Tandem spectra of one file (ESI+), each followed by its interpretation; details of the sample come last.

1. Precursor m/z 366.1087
{206.0840, 16} [C14H10N2+•]
{235.0868, 5} [C15H11N2O+]
{263.0814, 100} [C16H11N2O2+]
{281.0918, 28} [C16H13N2O3+]
{309.0865, 52} [C17H13N2O4+]
{366.1088, 33} [precursor]
-> Likely formula C19H15N3O5 ([M+H]+, ion C19H16N3O5+). (p = 0.98). RT 10.7 min.
Ranked candidates for C19H15N3O5 [M+H]+: 0.18 O=C(O)CNC(=O)c1cc2c([nH]c3ccccc32)c(-c2ccc(CO)o2)n1 (in silico); 0.82 something else

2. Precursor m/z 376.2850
{86.0602, 19} [C4H8NO+]
{98.0602, 9} [C5H8NO+]
{131.0857, 50} [C10H11+]
{149.0963, 19} [C10H13O+]
{185.1328, 10} [C14H17+]
{216.1386, 18} [C14H18NO+]
{234.1491, 24} [C14H20NO2+]
{255.2109, 10} [C19H27+]
{358.2747, 100} [C23H36NO2+]
{376.2849, 22} [precursor]
-> Composition C23H38NO3+; not identified further. (p = 0.98). RT 10.6 min.

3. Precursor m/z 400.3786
{83.0858, 5} [C6H11+]
{86.0603, 13} [C4H8NO+]
{97.1014, 5} [C7H13+]
{130.0864, 10} [C6H12NO2+]
{352.3584, 16} [C23H46NO+]
{382.3682, 100} [C24H48NO2+]
-> Likely formula C24H49NO3 ([M+H]+, ion C24H50NO3+). (p = 0.95). RT 10.8 min.

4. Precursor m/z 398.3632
{71.0858, 7} [C5H11+]
{83.0858, 10} [C6H11+]
{86.0602, 14} [C4H8NO+]
{97.1013, 9} [C7H13+]
{128.0707, 7} [C6H10NO2+]
{146.0814, 14} [C6H12NO3+]
{296.3295, 10}
{338.3417, 60} [C22H44NO+]
{380.3524, 37} [C24H46NO2+]
{398.3630, 100} [precursor]
-> Composition C24H48NO3+; not identified further. (p = 0.99). RT 10.6 min.

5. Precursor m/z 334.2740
{83.0857, 5} [C6H11+]
{136.0758, 5} [C8H10NO+]
{149.0963, 21} [C10H13O+]
{154.0865, 11} [C8H12NO2+]
{164.1073, 3} [C10H14NO+]
{176.1072, 4} [C11H14NO+]
{191.1307, 8} [C12H17NO+•]
{209.1417, 4} [C12H19NO2+•]
{316.2642, 3} [C21H34NO+]
{334.2742, 100} [precursor]
-> Likely formula C21H35NO2 ([M+H]+, ion C21H36NO2+). (p = 0.78). RT 10.6 min.

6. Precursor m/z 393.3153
{81.0701, 18} [C6H9+]
{83.0857, 34} [C6H11+]
{95.0855, 17} [C7H11+]
{155.0857, 19} [C12H11+]
{157.1014, 15} [C12H13+]
{175.1120, 27} [C12H15O+]
{227.1434, 21} [C16H19O+]
{251.1795, 18} [C19H23+]
{269.1900, 22} [C19H25O+]
{393.3155, 100} [precursor]
-> Composition C28H41O+; not identified further. Likely class: Steroids and steroid derivatives. (p = 0.91). RT 11.0 min.

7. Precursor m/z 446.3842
{114.0550, 12} [C5H8NO2+]
{132.0657, 8} [C5H10NO3+]
{140.0708, 9} [C7H10NO2+]
{158.0815, 12} [C7H12NO3+]
{296.3308, 26} [C20H42N+]
{338.3419, 26} [C22H44NO+]
{392.3525, 8} [C25H46NO2+]
{410.3634, 66} [C25H48NO3+]
{428.3739, 100} [C25H50NO4+]
{446.3844, 41} [precursor]
-> Likely formula C25H51NO5 ([M+H]+, ion C25H52NO5+). (p = 0.78). RT 10.7 min.

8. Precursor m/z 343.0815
{118.0414, 3} [C8H6O+•]
{135.0443, 3} [C8H7O2+]
{146.0364, 14} [C9H6O2+•]
{154.0261, 6} [C7H6O4+•]
{181.0134, 12} [C8H5O5+]
{181.0495, 6} [C9H9O4+]
{183.0291, 10} [C8H7O5+]
{281.0443, 4} [C16H9O5+]
{297.0386, 5} [C16H9O6+]
{343.0816, 100} [precursor]
-> Likely formula C18H14O7 ([M+H]+, ion C18H15O7+). (p = 0.88). RT 10.8 min.
Ranked candidates for C18H14O7 [M+H]+: 0.05 COc1cc(O)c2c(=O)c(-c3ccc4c(c3)OCO4)coc2c1OC; 0.04 7-hydroxy-5,6-dimethoxy-2',3'-methylenedioxy isoflavone, COc1c(O)cc2occ(-c3cccc4c3OCO4)c(=O)c2c1OC; 0.04 COc1cc2occ(-c3cccc4c3OCO4)c(=O)c2c(O)c1OC (in silico); 0.87 something else

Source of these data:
Species: Penicillium
Acquired on: Q Exactive
Study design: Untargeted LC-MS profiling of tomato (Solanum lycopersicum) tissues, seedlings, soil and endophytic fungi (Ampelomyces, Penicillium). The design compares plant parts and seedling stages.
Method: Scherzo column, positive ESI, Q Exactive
Time: 1 week
Material: fungal Mycelia
Extract: methanol-water (1:1)
Title: Tomato Endophyte Positive Mode
Tags: Tomato, Endophyte
